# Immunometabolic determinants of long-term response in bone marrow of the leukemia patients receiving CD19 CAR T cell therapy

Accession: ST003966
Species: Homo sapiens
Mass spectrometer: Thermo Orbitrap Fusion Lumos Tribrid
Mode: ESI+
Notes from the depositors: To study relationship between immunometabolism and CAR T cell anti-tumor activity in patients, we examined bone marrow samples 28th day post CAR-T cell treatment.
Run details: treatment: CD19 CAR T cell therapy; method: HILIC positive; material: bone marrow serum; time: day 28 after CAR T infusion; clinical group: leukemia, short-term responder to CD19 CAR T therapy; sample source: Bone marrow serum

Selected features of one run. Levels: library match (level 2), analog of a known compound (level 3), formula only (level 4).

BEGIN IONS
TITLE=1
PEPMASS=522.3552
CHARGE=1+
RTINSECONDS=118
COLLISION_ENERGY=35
60.081 3
86.096 17 C5H12N+
104.107 53 C5H14NO+
125.000 8 C2H6O4P+
184.073 100 C5H15NO4P+
522.354 8 C26H53NO7P+ (precursor)
END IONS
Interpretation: LPC 18:1, C26H52NO7P, [M+H]+; lysophosphatidylcholine by its class-specific fragments.

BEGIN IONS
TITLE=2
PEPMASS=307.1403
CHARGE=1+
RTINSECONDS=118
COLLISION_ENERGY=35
123.066 8 C5H7N4+
139.061 30 C5H7N4O+
216.064 23 C10H8N4O2+•
231.087 46 C11H11N4O2+ (loss of C3H8O2)
243.087 88 C12H11N4O2+ (loss of C2H8O2)
244.095 10
257.103 18 C13H13N4O2+ (loss of CH6O2)
259.082 100 C12H11N4O3+ (loss of C2H8O)
259.118 10 C13H15N4O2+ (loss of CH4O2)
273.098 8
274.106 48 C13H14N4O3+•
275.114 8 C13H15N4O3+ (loss of CH4O)
289.129 63 C14H17N4O3+ (loss of H2O)
307.140 60 C14H19N4O4+ (precursor)
END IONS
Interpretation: C14H19N4O4+; most likely C14H18N4O4 as [M+H]+. No structure assigned. Likely class: Phenol ethers. (p = 0.99).
Chance of each structure for C14H18N4O4 [M+H]+: Trimethoprim impurity c, COc1cc(C(O)c2cnc(N)nc2N)cc(OC)c1OC (18%); COc1cc(OC)c(C(O)c2cnc(N)nc2N)cc1OC (in silico) (11%); none of these (71%)

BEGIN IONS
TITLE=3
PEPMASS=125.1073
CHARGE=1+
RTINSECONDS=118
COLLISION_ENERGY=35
41.038 6 C3H5+ (loss of C4H8N2)
42.034 10 C2H4N+ (loss of C5H9N)
57.070 24 C4H9+ (loss of C3H4N2)
69.044 51 C3H5N2+ (loss of C4H8)
81.044 2 C4H5N2+ (loss of C3H8)
83.060 2
84.044 4
95.060 16 C5H7N2+ (loss of C2H6)
96.068 21
97.076 13 C5H9N2+ (loss of C2H4)
107.060 3
109.076 25 C6H9N2+ (loss of CH4)
110.083 25
125.107 100 C7H13N2+ (precursor)
END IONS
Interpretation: Ion formula C7H13N2+; adduct and structure open. Likely class: Azoles. (p = 1.00)

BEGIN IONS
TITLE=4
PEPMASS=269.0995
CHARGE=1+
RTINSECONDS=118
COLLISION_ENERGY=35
89.901 5
91.054 8 C7H7+
104.992 20
137.005 7 C7H5OS+
147.026 6 C9H7S+
185.041 10 C12H9S+ (loss of C5H8O)
197.041 7 C13H9S+ (loss of C4H8O)
213.036 37 C13H9OS+ (loss of C4H8)
223.085 5
225.037 7 C14H9OS+ (loss of C3H8)
228.232 6
240.060 9 C15H12OS+•
241.068 49 C15H13OS+ (loss of C2H4)
269.099 100 C17H17OS+ (precursor)
END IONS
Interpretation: 2,4-Diethyl-thioxanthen-9-one, CCc1cc(CC)c2sc3ccccc3c(=O)c2c1 or a close isomer (C17H16OS, [M+H]+). Likely class: Benzothiophenes. (p = 0.91).
Chance of each structure for C17H16OS [M+H]+: 2,4-Diethyl-thioxanthen-9-one, CCc1cc(CC)c2sc3ccccc3c(=O)c2c1 (45%); none of these (55%)

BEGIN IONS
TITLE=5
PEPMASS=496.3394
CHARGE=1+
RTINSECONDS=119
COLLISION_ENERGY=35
60.081 4
86.096 16 C5H12N+
104.107 47 C5H14NO+
125.000 7 C2H6O4P+
184.073 100 C5H15NO4P+
496.339 8 C24H51NO7P+ (precursor)
END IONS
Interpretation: Lipid: LPC 16:0 (C24H50NO7P, [M+H]+).

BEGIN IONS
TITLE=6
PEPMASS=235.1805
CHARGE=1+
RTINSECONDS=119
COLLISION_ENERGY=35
58.065 5 C3H8N+
86.096 100 C5H12N+
87.099 55
END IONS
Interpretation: C14H23N2O+; most likely C14H22N2O as [M+H]+. No structure assigned. Likely class: Benzene and substituted derivatives. (p = 0.99)

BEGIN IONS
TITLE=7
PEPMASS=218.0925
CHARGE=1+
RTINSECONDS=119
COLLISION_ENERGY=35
74.023 4
91.054 4
118.065 11 C8H8N+
145.076 100 C9H9N2+ (loss of C2H3NO2)
147.055 9 C8H7N2O+ (loss of C3H5NO)
157.075 2
END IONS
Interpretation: C11H12N3O2+; most likely C11H11N3O2 as [M+H]+. No structure assigned. (p = 0.86)

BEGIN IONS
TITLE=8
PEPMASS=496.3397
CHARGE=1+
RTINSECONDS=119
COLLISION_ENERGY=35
60.081 4
86.096 16 C5H12N+
87.100 4
104.107 49 C5H14NO+
105.110 12
125.000 8 C2H6O4P+
184.073 100 C5H15NO4P+
185.077 25
END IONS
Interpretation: Fragments are those of a lysophosphatidylcholine. Mass fits LPC 16:0, C24H50NO7P, as [M+H]+.

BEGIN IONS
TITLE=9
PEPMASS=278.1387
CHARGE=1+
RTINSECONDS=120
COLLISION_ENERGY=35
56.049 4 C3H6N+
84.080 23 C5H10N+
100.039 5 C4H6NO2+
101.047 6
102.055 13 C4H8NO2+
109.064 7 C7H9O+
114.091 90 C6H12NO+
121.064 48 C8H9O+
142.086 100 C7H12NO2+
149.096 85 C10H13O+
159.080 6 C11H11O+
170.081 25 C8H12NO3+
177.090 8 C11H13O2+
278.138 8 C15H20NO4+ (precursor)
END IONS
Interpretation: Ion formula C15H20NO4+; adduct and structure open. Likely class: Carboxylic acids and derivatives. (p = 0.99)

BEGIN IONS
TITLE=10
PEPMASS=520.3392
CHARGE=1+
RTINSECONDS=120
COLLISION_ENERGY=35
60.081 4
86.096 18 C5H12N+
104.107 51 C5H14NO+
125.000 8 C2H6O4P+
184.073 100 C5H15NO4P+
520.339 8 C26H51NO7P+ (precursor)
END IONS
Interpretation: lysophosphatidylcholine; LPC 18:2; C26H50NO7P; [M+H]+.

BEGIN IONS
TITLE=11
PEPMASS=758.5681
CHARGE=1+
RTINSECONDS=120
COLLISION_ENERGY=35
86.096 11 C5H12N+
125.000 7 C2H6O4P+
184.073 100 C5H15NO4P+
758.568 5 C42H81NO8P+ (precursor)
END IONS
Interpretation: [M+H]+ of PC 34:2, C42H80NO8P. (p = 0.97)

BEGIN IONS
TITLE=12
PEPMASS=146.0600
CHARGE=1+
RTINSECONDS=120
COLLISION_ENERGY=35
62.929 10
77.038 9 C6H5+ (loss of C3H3NO)
84.080 19
91.054 57 C7H7+ (loss of C2HNO)
92.057 11
95.049 16
103.054 5 C8H7+ (loss of HNCO)
104.049 6 C7H6N+ (loss of C2H2O)
117.057 8 C8H7N+•
118.065 23 C8H8N+ (loss of CO)
119.068 11
128.049 35 C9H6N+ (loss of H2O)
129.044 6
146.060 100 C9H8NO+ (precursor)
END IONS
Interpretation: Ion formula C9H8NO+; adduct and structure open. (p = 1.00)

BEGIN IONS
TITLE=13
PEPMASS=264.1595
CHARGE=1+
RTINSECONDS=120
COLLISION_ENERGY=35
70.065 7 C4H8N+
88.075 51 C4H10NO+
109.064 7 C7H9O+
121.064 26 C8H9O+
128.107 27 C7H14NO+
149.096 100 C10H13O+
177.091 3
264.159 14 C15H22NO3+ (precursor)
END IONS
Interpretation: C15H22NO3+; most likely C15H21NO3 as [M+H]+. No structure assigned. Likely class: Organooxygen compounds. (p = 0.99).
Chance of each structure for C15H21NO3 [M+H]+: 1-(4-methoxyphenyl)-2-methyl-2-morpholin-4-ylpropan-1-one, COc1ccc(C(=O)C(C)(C)N2CCOCC2)cc1 (49%); 1-(3-methoxyphenyl)-2-methyl-2-morpholin-4-ylpropan-1-one, COc1cccc(C(=O)C(C)(C)N2CCOCC2)c1 (26%); none of these (25%)

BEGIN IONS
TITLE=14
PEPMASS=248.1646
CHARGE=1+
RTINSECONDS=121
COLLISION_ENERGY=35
44.049 64 C2H6N+
70.065 100 C4H8N+
71.068 36
79.054 12 C6H7+
91.054 12 C7H7+
93.070 16 C7H9+
95.085 13 C7H11+
102.091 51 C5H12NO+
121.064 30 C8H9O+
148.075 43 C9H10NO+
152.070 18 C8H10NO2+ (loss of C7H12)
174.127 12 C12H16N+ (loss of C3H6O2)
175.131 53
221.136 34
END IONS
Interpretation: Ion formula C15H22NO2+; adduct and structure open. (p = 0.98)

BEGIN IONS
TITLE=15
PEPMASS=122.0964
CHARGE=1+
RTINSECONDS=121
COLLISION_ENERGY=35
41.038 3 C3H5+ (loss of C5H7N)
42.034 1 C2H4N+ (loss of C6H8)
53.038 7 C4H5+ (loss of C4H7N)
55.054 1
65.038 1 C5H5+ (loss of C3H7N)
66.046 1
77.038 2 C6H5+ (loss of C2H7N)
79.054 20 C6H7+ (loss of C2H5N)
81.070 6 C6H9+ (loss of C2H3N)
95.049 2
95.060 2
106.065 4 C7H8N+ (loss of CH4)
107.073 5 C7H9N+•
122.096 100 C8H12N+ (precursor)
END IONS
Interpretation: Ion formula C8H12N+; adduct and structure open. (p = 1.00)

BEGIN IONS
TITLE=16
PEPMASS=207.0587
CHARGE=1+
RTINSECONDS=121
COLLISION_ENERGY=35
43.018 8 C2H3O+
58.065 3
80.049 7 C5H6N+
83.060 3
124.021 5 C6H6NS+ (loss of C4H5NO)
131.060 4 C8H7N2+ (loss of C2H4OS)
132.068 100 C8H8N2+•
133.052 3
164.040 2
165.048 14 C8H9N2S+ (loss of C2H2O)
166.032 2
174.078 6
207.058 22 C10H11N2OS+ (precursor)
END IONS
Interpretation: C10H11N2OS+; most likely C10H10N2OS as [M+H]+. No structure assigned. (p = 0.96)

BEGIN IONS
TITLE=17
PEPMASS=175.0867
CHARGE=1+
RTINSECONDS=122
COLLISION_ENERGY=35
44.049 17 C2H6N+
77.038 4 C6H5+ (loss of C4H6N2O)
82.028 9 C4H4NO+ (loss of C6H7N)
91.054 3
94.065 9 C6H8N+ (loss of C4H3NO)
95.049 7 C6H7O+ (loss of C4H4N2)
103.054 10 C8H7+ (loss of C2H4N2O)
104.049 27 C7H6N+ (loss of C3H5NO)
115.054 3
130.065 100 C9H8N+ (loss of CH3NO)
132.044 97 C8H6NO+ (loss of C2H5N)
157.076 15 C10H9N2+ (loss of H2O)
158.060 35 C10H8NO+ (loss of NH3)
175.087 8 C10H11N2O+ (precursor)
END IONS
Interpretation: Ion formula C10H11N2O+; adduct and structure open. May be an in-source fragment. (p = 1.00)

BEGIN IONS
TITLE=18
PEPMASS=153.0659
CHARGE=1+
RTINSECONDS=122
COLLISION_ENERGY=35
42.034 22 C2H4N+
53.038 20 C4H5+
54.042 6
58.065 4
69.033 5
80.049 21 C5H6N+ (loss of C2H3NO2)
81.052 8
84.044 5 C4H6NO+ (loss of C3H3NO)
92.049 100 C6H6N+ (loss of CH3NO2)
93.052 39
95.012 8 C5H3O2+ (loss of C2H6N2)
108.044 24 C6H6NO+ (loss of CH3NO)
109.047 8
126.091 7
END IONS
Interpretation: [M+H]+ of C7H8N2O2; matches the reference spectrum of c1(C(=N)O)cn(C)ccc1=O. Class: Organoheterocyclic compounds > Pyridines and derivatives.

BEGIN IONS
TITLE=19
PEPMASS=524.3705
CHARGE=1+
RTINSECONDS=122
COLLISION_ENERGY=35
60.081 3
86.096 16 C5H12N+
104.107 53 C5H14NO+
125.000 7 C2H6O4P+
184.073 100 C5H15NO4P+
524.370 10 C26H55NO7P+ (precursor)
END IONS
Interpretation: lysophosphatidylcholine; LPC 18:0; C26H54NO7P; [M+H]+.

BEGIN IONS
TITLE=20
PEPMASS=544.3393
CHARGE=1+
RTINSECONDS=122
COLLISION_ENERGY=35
86.096 20 C5H12N+
104.107 56 C5H14NO+
125.000 9
184.073 100
544.339 9 C26H52NNaO7P+ (precursor)
END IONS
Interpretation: Ion formula C26H52NNaO7P+; adduct and structure open. This ion alone may not settle the call. (p = 0.96)

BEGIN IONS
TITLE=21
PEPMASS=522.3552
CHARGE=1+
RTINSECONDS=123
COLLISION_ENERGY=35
60.081 3
86.096 16 C5H12N+
104.107 54 C5H14NO+
125.000 7 C2H6O4P+
184.073 100 C5H15NO4P+
522.354 10 C26H53NO7P+ (precursor)
END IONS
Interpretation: [M+H]+ of LPC 18:1, C26H52NO7P (rule-based lipid annotation). The chain is known only by its carbons and double bonds.

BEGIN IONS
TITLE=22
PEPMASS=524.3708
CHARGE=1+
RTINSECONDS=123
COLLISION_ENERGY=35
60.081 4 C3H10N+
86.096 15 C5H12N+
87.100 4
104.107 54 C5H14NO+
105.110 13
125.000 7 C2H6O4P+
184.073 100 C5H15NO4P+
185.077 23
END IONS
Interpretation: [M+H]+ of LPC 18:0, C26H54NO7P (rule-based lipid annotation).

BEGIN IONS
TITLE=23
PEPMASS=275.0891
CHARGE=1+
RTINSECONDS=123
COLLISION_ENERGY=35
89.059 3
98.984 100 H4O4P+
143.010 20 C2H8O5P+
187.036 5 C4H12O6P+ (loss of C4H8O2)
END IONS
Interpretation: C8H20O8P+; most likely C8H19O8P as [M+H]+. No structure assigned. Likely class: Organic phosphoric acids and derivatives. (p = 0.98).
Chance of each structure for C8H19O8P [M+H]+: O=P(O)(OCCOCCO)OCCOCCO (in silico) (8%); O=P(OCCO)(OCCO)OCCOCCO (in silico) (8%); none of these (84%)

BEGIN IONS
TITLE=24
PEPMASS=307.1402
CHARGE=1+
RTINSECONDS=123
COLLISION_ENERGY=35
123.066 10 C5H7N4+
139.061 27 C5H7N4O+
213.077 7 C11H9N4O+ (loss of C3H10O3)
216.064 24 C10H8N4O2+•
230.079 8
231.087 49 C11H11N4O2+ (loss of C3H8O2)
243.087 100 C12H11N4O2+ (loss of C2H8O2)
244.095 8
257.103 16 C13H13N4O2+ (loss of CH6O2)
259.082 94 C12H11N4O3+ (loss of C2H8O)
259.118 8 C13H15N4O2+ (loss of CH4O2)
274.105 50 C13H14N4O3+•
289.129 60 C14H17N4O3+ (loss of H2O)
307.140 58 C14H19N4O4+ (precursor)
END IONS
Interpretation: C14H19N4O4+; most likely C14H18N4O4 as [M+H]+. No structure assigned. Likely class: Phenol ethers. (p = 0.99).
Chance of each structure for C14H18N4O4 [M+H]+: Trimethoprim impurity c, COc1cc(C(O)c2cnc(N)nc2N)cc(OC)c1OC (18%); COc1cc(OC)c(C(O)c2cnc(N)nc2N)cc1OC (in silico) (11%); none of these (71%)

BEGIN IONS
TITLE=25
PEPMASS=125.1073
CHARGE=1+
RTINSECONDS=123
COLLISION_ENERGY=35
41.038 6 C3H5+ (loss of C4H8N2)
42.034 12 C2H4N+ (loss of C5H9N)
57.070 26 C4H9+ (loss of C3H4N2)
68.049 3 C4H6N+ (loss of C3H7N)
69.044 51 C3H5N2+ (loss of C4H8)
81.044 3 C4H5N2+ (loss of C3H8)
83.060 3 C4H7N2+ (loss of C3H6)
84.044 4
95.060 16 C5H7N2+ (loss of C2H6)
96.068 22
97.076 17 C5H9N2+ (loss of C2H4)
109.076 25 C6H9N2+ (loss of CH4)
110.083 27
125.107 100 C7H13N2+ (precursor)
END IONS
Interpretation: Ion formula C7H13N2+; adduct and structure open. Likely class: Azoles. (p = 1.00)

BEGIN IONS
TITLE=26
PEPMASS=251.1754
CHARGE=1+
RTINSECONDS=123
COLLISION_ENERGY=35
58.065 7 C3H8N+
59.049 7
60.044 6 C2H6NO+
74.060 4 C3H8NO+
85.945 3
86.096 100 C5H12N+
88.075 19 C4H10NO+ (*[N+]([O-])(CC)CC)
105.069 3 C8H9+ (*c1c(C)cccc1C)
120.080 7 C8H10N+ (*Nc1c(C)cccc1C)
122.096 3 C8H12N+ (*Nc1c(C)cccc1C)
127.956 7
130.086 8 C6H12NO2+ (*C(=O)C[N+]([O-])(CC)CC)
145.966 7
251.175 5 C14H23N2O2+ (precursor)
END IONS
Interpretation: Neutral formula C14H22N2O2 ([M+H]+); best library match Lidocaine-N-Oxide, SMILES CC[N+]([O-])(CC)CC(=O)Nc1c(C)cccc1C. Belongs to Organic acids and derivatives / Carboxylic acids and derivatives.

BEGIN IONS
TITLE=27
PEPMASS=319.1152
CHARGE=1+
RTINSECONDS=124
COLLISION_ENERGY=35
57.070 3
67.054 2
81.070 2
89.059 39 C4H9O2+
98.984 100 H4O4P+
124.999 8 C2H6O4P+
133.085 23 C6H13O3+
143.010 30 C2H8O5P+
187.036 6 C4H12O6P+
219.056 5
231.062 7 C6H16O7P+ (loss of C4H8O2)
END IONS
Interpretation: C10H24O9P+; most likely C10H23O9P as [M+H]+. No structure assigned. (p = 0.91).
Chance of each structure for C10H23O9P [M+H]+: O=P(OCCO)(OCCO)OCCOCCOCCO (in silico) (11%); O=P(O)(OCCOCCO)OCCOCCOCCO (in silico) (5%); O=P(OCCO)(OCCOCCO)OCCOCCO (in silico) (3%); O=P(O)(O)OCCOCCOCCOCCOCCO (in silico) (3%); none of these (78%)

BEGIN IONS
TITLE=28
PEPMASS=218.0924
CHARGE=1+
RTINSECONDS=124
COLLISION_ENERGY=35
74.023 3
91.054 4
118.065 12 C8H8N+
130.065 2
145.076 100 C9H9N2+ (loss of C2H3NO2)
146.060 2
147.055 13 C8H7N2O+ (loss of C3H5NO)
157.075 3
END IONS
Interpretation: C11H12N3O2+; most likely C11H11N3O2 as [M+H]+. No structure assigned. (p = 0.86)

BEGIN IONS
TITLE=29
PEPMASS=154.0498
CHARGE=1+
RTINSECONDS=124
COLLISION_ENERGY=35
42.034 20 C2H4N+
53.038 18 C4H5+
58.065 6
69.033 11 C4H5O+ (loss of C3H3NO2)
80.049 23 C5H6N+ (loss of C2H2O3)
81.053 9
92.049 99 C6H6N+ (loss of CH2O3)
93.053 46
95.013 8 C5H3O2+ (loss of C2H5NO)
108.044 22 C6H6NO+ (loss of CH2O2)
109.048 10
126.091 16
137.042 5
154.050 100 C7H8NO3+ (precursor)
END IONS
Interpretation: C7H8NO3+; most likely C7H7NO3 as [M+H]+. No structure assigned. Likely class: Pyridines and derivatives. (p = 0.98).
Chance of each structure for C7H7NO3 [M+H]+: 1-methyl-4-oxopyridine-3-carboxylic acid, Cn1ccc(=O)c(C(=O)O)c1 (35%); 4-Hydroxy-6-methylnicotinic acid, Cc1cc(=O)c(C(=O)O)c[nH]1 (6%); Cc1cc(=O)c(C=O)cn1O (in silico) (5%); none of these (54%)

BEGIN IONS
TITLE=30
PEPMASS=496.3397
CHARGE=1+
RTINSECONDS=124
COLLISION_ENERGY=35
60.081 4
86.096 17 C5H12N+
104.107 49 C5H14NO+
125.000 8 C2H6O4P+
184.073 100 C5H15NO4P+
496.339 7 C24H51NO7P+ (precursor)
END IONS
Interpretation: [M+H]+ of LPC 16:0, C24H50NO7P (rule-based lipid annotation). The spectrum gives chain length, not branching or attachment site.

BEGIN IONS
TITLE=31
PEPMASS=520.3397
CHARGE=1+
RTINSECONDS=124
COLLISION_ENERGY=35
60.081 4
86.096 16 C5H12N+
104.107 51 C5H14NO+
125.000 8 C2H6O4P+
184.073 100 C5H15NO4P+
520.339 9 C26H51NO7P+ (precursor)
END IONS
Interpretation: lysophosphatidylcholine; LPC 18:2; C26H50NO7P; [M+H]+. The chain is known only by its carbons and double bonds.

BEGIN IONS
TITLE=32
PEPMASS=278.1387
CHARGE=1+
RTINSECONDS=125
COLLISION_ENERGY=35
56.049 6 C3H6N+
84.080 23 C5H10N+
100.039 8 C4H6NO2+
101.047 3
102.055 12 C4H8NO2+
109.064 7 C7H9O+
114.091 87 C6H12NO+
121.064 50 C8H9O+
142.086 100 C7H12NO2+
149.096 88 C10H13O+
159.080 6 C11H11O+
170.081 28 C8H12NO3+
177.091 10 C11H13O2+
278.138 9 C15H20NO4+ (precursor)
END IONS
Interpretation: C15H20NO4+; most likely C15H19NO4 as [M+H]+. No structure assigned. Likely class: Carboxylic acids and derivatives. (p = 0.97)

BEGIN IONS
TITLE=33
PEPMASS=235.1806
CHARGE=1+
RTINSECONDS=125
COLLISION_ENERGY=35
58.065 5 C3H8N+
86.096 100 C5H12N+
87.099 53
END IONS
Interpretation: C14H23N2O+; most likely C14H22N2O as [M+H]+. No structure assigned. Likely class: Benzene and substituted derivatives. (p = 0.99)
